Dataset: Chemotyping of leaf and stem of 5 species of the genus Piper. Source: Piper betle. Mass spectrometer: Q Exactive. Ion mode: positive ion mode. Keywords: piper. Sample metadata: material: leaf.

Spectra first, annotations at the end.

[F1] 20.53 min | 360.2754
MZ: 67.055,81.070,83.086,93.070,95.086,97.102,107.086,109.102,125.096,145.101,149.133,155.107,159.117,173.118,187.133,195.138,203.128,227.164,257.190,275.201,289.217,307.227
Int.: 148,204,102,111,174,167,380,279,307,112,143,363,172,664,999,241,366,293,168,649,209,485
annotation: C5H7+,C6H9+,C6H11+,C7H9+,C7H11+,C7H13+,C8H11+,C8H13+,C8H13O+,C11H13+,C11H17+,C9H15O2+,C12H15+,C9H17O3+,C10H19O3+,C12H19O2+,C10H19O4+,C13H23O3+,C18H25O+,C18H27O2+ loss of CH11NO3,C19H29O2+ loss of H9NO3,C19H31O3+ loss of 2 H2O + NH3
[F2] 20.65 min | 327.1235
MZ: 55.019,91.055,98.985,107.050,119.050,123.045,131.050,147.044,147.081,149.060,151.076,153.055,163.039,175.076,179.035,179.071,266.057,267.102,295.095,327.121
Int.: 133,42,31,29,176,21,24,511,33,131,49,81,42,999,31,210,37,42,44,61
annotation: C3H3O+,C7H7+,-,-,C8H7O+,-,-,C9H7O2+,-,C9H9O2+,C9H11O2+,C8H9O3+,C9H7O3+,C11H11O2+,-,C10H11O3+,-,C17H15O3+ loss of C2H4O2,-,C19H19O5+ (precursor)
[F3] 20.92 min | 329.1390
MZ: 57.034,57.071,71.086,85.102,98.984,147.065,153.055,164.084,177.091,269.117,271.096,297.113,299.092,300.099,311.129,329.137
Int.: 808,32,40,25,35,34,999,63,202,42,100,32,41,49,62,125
annotation: C3H5O+,-,-,-,-,-,C8H9O3+,-,C11H13O2+,-,C16H15O4+ loss of C3H6O,-,C17H15O5+ loss of C2H6,-,C19H19O4+ loss of H2O,C19H21O5+ (precursor)
[F4] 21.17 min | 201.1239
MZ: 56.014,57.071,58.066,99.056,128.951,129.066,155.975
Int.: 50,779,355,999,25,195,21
annotation: C2H2NO+,C4H9+,C3H8N+,C4H7N2O+,-,C5H9N2O2+ loss of C4H8O,-
[F5] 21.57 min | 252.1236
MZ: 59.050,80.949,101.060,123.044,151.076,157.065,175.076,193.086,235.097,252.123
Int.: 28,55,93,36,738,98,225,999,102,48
annotation: -,-,C5H9O2+,-,C9H11O2+,C11H9O+ loss of C2H9NO3,C11H11O2+ loss of C2H7NO2,C11H13O3+ loss of C2H5NO,C13H15O4+ loss of NH3,C13H18NO4+ (precursor)
[F6] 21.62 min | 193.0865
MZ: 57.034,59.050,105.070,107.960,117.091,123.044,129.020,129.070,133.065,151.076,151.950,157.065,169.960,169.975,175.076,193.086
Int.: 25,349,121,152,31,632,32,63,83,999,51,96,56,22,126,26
annotation: -,C3H7O+,C8H9+ loss of C3H4O3,-,-,C7H7O2+ loss of C4H6O,-,C10H9+ loss of CH2O2 + H2O,C9H9O+ loss of C2H4O2,C9H11O2+ loss of C2H2O,-,C11H9O+ loss of 2 H2O,-,-,C11H11O2+ loss of H2O,C11H13O3+ (precursor)
[F7] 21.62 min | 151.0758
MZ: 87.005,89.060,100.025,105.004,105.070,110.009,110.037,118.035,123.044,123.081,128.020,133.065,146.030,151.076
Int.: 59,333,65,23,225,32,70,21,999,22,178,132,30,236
annotation: -,-,-,-,C8H9+ loss of CH2O2,-,-,-,C7H7O2+ loss of C2H4,-,-,C9H9O+ loss of H2O,-,C9H11O2+ (precursor)
[F8] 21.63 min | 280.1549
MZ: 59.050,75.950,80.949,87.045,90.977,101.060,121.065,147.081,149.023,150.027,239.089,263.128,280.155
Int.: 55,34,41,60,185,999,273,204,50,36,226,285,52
annotation: C3H7O+,-,-,C4H7O2+,-,C5H9O2+,C8H9O+,C10H11O+,C8H5O3+,-,-,C15H19O4+ loss of NH3,C15H22NO4+ (precursor)
[F9] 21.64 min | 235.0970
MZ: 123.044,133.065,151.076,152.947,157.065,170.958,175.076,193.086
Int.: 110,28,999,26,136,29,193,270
annotation: C7H7O2+,-,C9H11O2+ loss of C4H4O2,-,C11H9O+ loss of C2H6O3,-,C11H11O2+ loss of C2H4O2,C11H13O3+ loss of C2H2O
[F10] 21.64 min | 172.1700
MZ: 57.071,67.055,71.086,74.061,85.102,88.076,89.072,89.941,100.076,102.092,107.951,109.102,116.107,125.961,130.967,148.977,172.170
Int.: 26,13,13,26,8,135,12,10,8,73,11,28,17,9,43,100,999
annotation: C4H9+,C5H7+,C5H11+,C3H8NO+ loss of C7H14,C6H13+ loss of C4H9NO,C4H10NO+ loss of C6H12,-,-,C5H10NO+ loss of C5H12,C5H12NO+ loss of C5H10,-,C8H13+ loss of C2H9NO,C6H14NO+ loss of C4H8,-,-,-,C10H22NO+ (precursor)
[F11] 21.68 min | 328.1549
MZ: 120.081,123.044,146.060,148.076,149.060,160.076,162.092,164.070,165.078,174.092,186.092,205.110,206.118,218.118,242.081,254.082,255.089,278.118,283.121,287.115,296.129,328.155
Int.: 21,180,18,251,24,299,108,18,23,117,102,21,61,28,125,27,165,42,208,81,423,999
annotation: C8H10N+,C7H7O2+,C9H8NO+,C9H10NO+,C9H9O2+,C10H10NO+,C10H12NO+,C9H10NO2+,-,C11H12NO+,C12H12NO+,-,C12H16NO2+,C13H16NO2+,C14H12NO3+ loss of C5H10O,C15H12NO3+ loss of C4H10O,C15H13NO3+•,C18H16NO2+ loss of CH6O2,C17H17NO3+•,C16H17NO4+•,C18H18NO3+ loss of CH4O,C19H22NO4+ (precursor)
[F12] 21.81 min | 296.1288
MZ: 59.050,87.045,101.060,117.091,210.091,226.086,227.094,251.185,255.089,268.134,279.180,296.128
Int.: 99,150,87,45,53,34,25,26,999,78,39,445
annotation: C3H7O+,C4H7O2+,C5H9O2+,-,C14H12NO+ loss of C4H6O2,-,-,-,C15H13NO3+•,C17H18NO2+ loss of CO,-,C18H18NO3+ (precursor)
[F13] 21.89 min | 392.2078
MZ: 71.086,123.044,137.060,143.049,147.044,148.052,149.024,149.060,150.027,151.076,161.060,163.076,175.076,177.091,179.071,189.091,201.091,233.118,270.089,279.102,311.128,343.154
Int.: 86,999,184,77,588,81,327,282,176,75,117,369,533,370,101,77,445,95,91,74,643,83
annotation: C5H11+,C7H7O2+,C8H9O2+,C10H7O+,C9H7O2+,-,C8H5O3+,C9H9O2+,-,C9H11O2+,C10H9O2+,C10H11O2+,C11H11O2+,C11H13O2+,C10H11O3+,C12H13O2+,C13H13O2+,C14H17O3+,-,C18H15O3+,C19H19O4+ loss of C2H11NO2,C20H23O5+ loss of CH7NO
[F14] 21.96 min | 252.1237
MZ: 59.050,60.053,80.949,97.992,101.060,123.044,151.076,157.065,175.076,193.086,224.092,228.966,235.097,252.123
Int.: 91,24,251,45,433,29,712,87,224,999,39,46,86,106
annotation: C3H7O+,-,-,-,C5H9O2+,-,C9H11O2+,C11H9O+ loss of C2H9NO3,C11H11O2+ loss of C2H7NO2,C11H13O3+ loss of C2H5NO,-,-,C13H15O4+ loss of NH3,C13H18NO4+ (precursor)
[F15] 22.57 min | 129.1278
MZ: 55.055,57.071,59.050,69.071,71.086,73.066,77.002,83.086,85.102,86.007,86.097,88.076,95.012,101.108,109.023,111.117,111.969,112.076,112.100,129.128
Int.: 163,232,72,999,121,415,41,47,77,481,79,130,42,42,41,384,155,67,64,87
annotation: C4H7+ loss of C4H10O,C4H9+ loss of C4H8O,C3H7O+ loss of C5H10,C5H9+ loss of C3H8O,C5H11+ loss of C3H6O,C4H9O+ loss of C4H8,-,C6H11+ loss of C2H6O,C6H13+ loss of C2H4O,-,-,-,-,-,-,C8H15+ loss of H2O,-,-,-,C8H17O+ (precursor)
[F16] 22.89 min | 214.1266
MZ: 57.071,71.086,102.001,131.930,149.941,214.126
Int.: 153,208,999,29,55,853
annotation: C4H9+ from *CCCC,C5H11+ from *CCCCC,C3H4NOS+,-,-,C11H20NOS+ (precursor)
[F17] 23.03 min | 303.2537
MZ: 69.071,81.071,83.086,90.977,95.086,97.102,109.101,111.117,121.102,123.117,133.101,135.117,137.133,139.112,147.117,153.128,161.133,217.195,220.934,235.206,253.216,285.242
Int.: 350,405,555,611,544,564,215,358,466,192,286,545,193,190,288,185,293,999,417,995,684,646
annotation: C5H9+,C6H9+,C6H11+,-,C7H11+,C7H13+,C8H13+,C8H15+,C9H13+,C9H15+,C10H13+,C10H15+,C10H17+,C9H15O+,C11H15+,C10H17O+,C12H17+,C16H25+ loss of CH10O4,-,C16H27O+ loss of CH8O3,C16H29O2+ loss of CH6O2,C17H33O3+ loss of H2O
[F18] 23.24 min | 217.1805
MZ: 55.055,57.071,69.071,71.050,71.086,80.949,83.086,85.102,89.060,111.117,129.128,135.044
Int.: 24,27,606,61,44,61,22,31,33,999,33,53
annotation: -,-,C5H9+,C4H7O+,C5H11+,-,-,-,-,C8H15+,-,-
[F19] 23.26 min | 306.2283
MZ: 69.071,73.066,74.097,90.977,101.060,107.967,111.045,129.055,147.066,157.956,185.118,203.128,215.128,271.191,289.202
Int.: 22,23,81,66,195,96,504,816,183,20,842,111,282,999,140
annotation: -,-,-,-,C5H9O2+,-,C6H7O2+,C6H9O3+,C6H11O4+,-,-,C10H19O4+,-,C15H27O4+ loss of H2O + NH3,C15H29O5+ loss of NH3
[F20] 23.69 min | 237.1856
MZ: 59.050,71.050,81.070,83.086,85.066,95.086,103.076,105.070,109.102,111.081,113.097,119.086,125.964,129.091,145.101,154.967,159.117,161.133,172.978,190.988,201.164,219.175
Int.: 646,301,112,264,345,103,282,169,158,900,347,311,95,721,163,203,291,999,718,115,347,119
annotation: C3H7O+,C4H7O+,C6H9+,C6H11+,C5H9O+,C7H11+,C5H11O2+,C8H9+,C8H13+,C7H11O+,C7H13O+,C9H11+,-,C7H13O2+,-,-,C12H15+ loss of C3H10O2,C12H17+ loss of C3H8O2,-,-,C15H21+ loss of 2 H2O,C15H23O+ loss of H2O
[F21] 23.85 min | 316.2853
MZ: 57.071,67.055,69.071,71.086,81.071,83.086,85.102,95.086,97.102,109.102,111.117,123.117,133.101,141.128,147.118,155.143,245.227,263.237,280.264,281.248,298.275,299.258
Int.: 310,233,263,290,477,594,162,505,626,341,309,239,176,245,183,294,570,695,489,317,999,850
annotation: C4H9+,C5H7+,C5H9+,C5H11+,C6H9+,C6H11+,C6H13+,C7H11+,C7H13+,C8H13+,C8H15+,C9H15+,C10H13+,C9H17O+,C11H15+,C10H19O+,C18H29+ loss of H9NO3,C18H31O+ loss of 2 H2O + NH3,C18H34NO+ loss of 2 H2O,C18H33O2+ loss of H2O + NH3,C18H36NO2+ loss of H2O,C18H35O3+ loss of NH3
[F22] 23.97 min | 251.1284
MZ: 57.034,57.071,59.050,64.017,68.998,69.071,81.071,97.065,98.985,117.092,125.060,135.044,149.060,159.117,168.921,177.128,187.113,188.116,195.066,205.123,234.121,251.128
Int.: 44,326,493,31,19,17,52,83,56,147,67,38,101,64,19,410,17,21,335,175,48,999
annotation: C3H5O+,C4H9+,C3H7O+,-,-,-,C6H9+,C6H9O+,-,C6H13O2+,C7H9O2+,C8H7O2+,C9H9O2+,C12H15+ loss of C2H4O4,-,C12H17O+ loss of C2H2O3,-,-,C10H11O4+ loss of C4H8,C13H17O2+ loss of CH2O2,-,C14H19O4+ (precursor)
[F23] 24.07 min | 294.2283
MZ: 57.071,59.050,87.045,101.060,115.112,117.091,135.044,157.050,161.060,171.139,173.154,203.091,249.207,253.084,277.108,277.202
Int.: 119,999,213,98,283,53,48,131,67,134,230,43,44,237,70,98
annotation: C4H9+,C3H7O+,C4H7O2+,C5H9O2+,C7H15O+,C6H13O2+,-,-,-,-,C10H21O2+,-,C13H29O4+ loss of CH3NO,-,-,C14H29O5+ loss of NH3
[F24] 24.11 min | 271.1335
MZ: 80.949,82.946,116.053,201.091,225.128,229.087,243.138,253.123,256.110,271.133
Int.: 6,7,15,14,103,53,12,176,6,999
annotation: -,-,-,C13H13O2+ loss of C4H6O,C16H17O+ loss of CH2O2,C14H13O3+ loss of C3H6,C16H19O2+ loss of CO,C17H17O2+ loss of H2O,-,C17H19O3+ (precursor)
[F25] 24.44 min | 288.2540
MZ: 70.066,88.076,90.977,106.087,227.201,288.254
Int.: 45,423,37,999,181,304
annotation: C4H8N+,C4H10NO+,-,C4H12NO2+,C14H27O2+ loss of C2H7NO,C16H34NO3+ (precursor)

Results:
F1 (360.2754): Ion C19H38NO5+, likely [M+NH4]+ of C19H34O5; structure open. Class: Fatty Acyls.
F2 (327.1235): The ion is C19H19O5+.
F3 (329.1390): The ion is C19H21O5+.
F4 (201.1239): The ion is C9H17N2O3+.
F5 (252.1236): The ion is C13H18NO4+. Class: Phenol esters.
F6 (193.0865): The ion is C11H13O3+. Class: Phenol esters. Possibly an in-source product of F5.
F7 (151.0758): The ion is C9H11O2+.
F8 (280.1549): The ion is C15H22NO4+.
F9 (235.0970): The ion is C13H15O4+.
F10 (172.1700): Ion C10H22NO+, likely [M+H]+ of C10H21NO; structure open.
Structure candidates for C10H21NO [M+H]+, most likely first: Decanamide, CCCCCCCCCC(N)=O (0.12); N,N-Dimethyloctanamide, CCCCCCCC(=O)N(C)C (0.07); none of these (0.81)
F11 (328.1549): Ion C19H22NO4+, likely [M+H]+ of C19H21NO4; structure open.
F12 (296.1288): Ion C18H18NO3+, likely [M+H]+ of C18H17NO3; structure open.
F13 (392.2078): Ion C21H30NO6+, likely [M+NH4]+ of C21H26O6; structure open.
F14 (252.1237): The ion is C13H18NO4+.
F15 (129.1278): The ion is C8H17O+.
F16 (214.1266): Best structure, with high confidence: Octhilinone, CCCCCCCCn1sccc1=O (C11H19NOS, [M+H]+).
Structure candidates for C11H19NOS [M+H]+, most likely first: Octhilinone, CCCCCCCCn1sccc1=O (0.97); none of these (0.03)
F17 (303.2537): Ion C17H35O4+, likely [M+H]+ of C17H34O4; structure open. Class: Fatty Acyls.
Structure candidates for C17H34O4 [M+H]+, most likely first: methyl 10,16-dihydroxyhexadecanoate, COC(=O)CCCCCCCCC(O)CCCCCCO (0.28); methyl 9,16-dihydroxyhexadecanoate, COC(=O)CCCCCCCC(O)CCCCCCCO (0.14); methyl 7,16-dihydroxyhexadecanoate, COC(=O)CCCCCC(O)CCCCCCCCCO (0.04); methyl 8,16-dihydroxyhexadecanoate, COC(=O)CCCCCCC(O)CCCCCCCCO (0.03); none of these (0.51)
F18 (217.1805): Ion C12H25O3+, likely [M+H]+ of C12H24O3; structure open.
Structure candidates for C12H24O3 [M+H]+, most likely first: CC(C)C(=O)OCC(C)(C)C(O)C(C)C (0.15); 3-hydroxy-2,4,4-trimethylpentyl 2-methylpropanoate, CC(C)C(=O)OCC(C)C(O)C(C)(C)C (0.04); none of these (0.81)
F19 (306.2283): The ion is C15H32NO5+. Class: Fatty Acyls.
F20 (237.1856): The ion is C15H25O2+.
F21 (316.2853): The ion is C18H38NO3+.
F22 (251.1284): Ion C14H19O4+, likely [M+H]+ of C14H18O4; structure open.
Structure candidates for C14H18O4 [M+H]+, most likely first: 3,6-ditert-butylfuro[3,2-b]furan-2,5-dione, CC(C)(C)C1=C2OC(=O)C(C(C)(C)C)=C2OC1=O (0.23); 1,4-ditert-butylfuro[3,4-c]furan-3,6-dione, CC(C)(C)C1=C2C(=O)OC(C(C)(C)C)=C2C(=O)O1 (0.09); none of these (0.68)
F23 (294.2283): Ion C14H32NO5+, likely [M+NH4]+ of C14H28O5; structure open.
F24 (271.1335): Ion C17H19O3+, likely [M+H]+ of C17H18O3; structure open.
Structure candidates for C17H18O3 [M+H]+, most likely first: Neocryptotanshinone II, CC1=C(O)C(=O)c2c(ccc3c2CCCC3(C)C)C1=O (0.09); CC1=C(O)C(=O)c2ccc3c(c2C1=O)CCCC3(C)C (0.06); none of these (0.85)
F25 (288.2540): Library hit: Lauryl diethanolamide; C16H33NO3; [M+H]+; CCCCCCCCCCCC(=O)N(CCO)CCO. Branching and double-bond position are not determined by this spectrum. (Lipids and lipid-like molecules > Fatty Acyls)
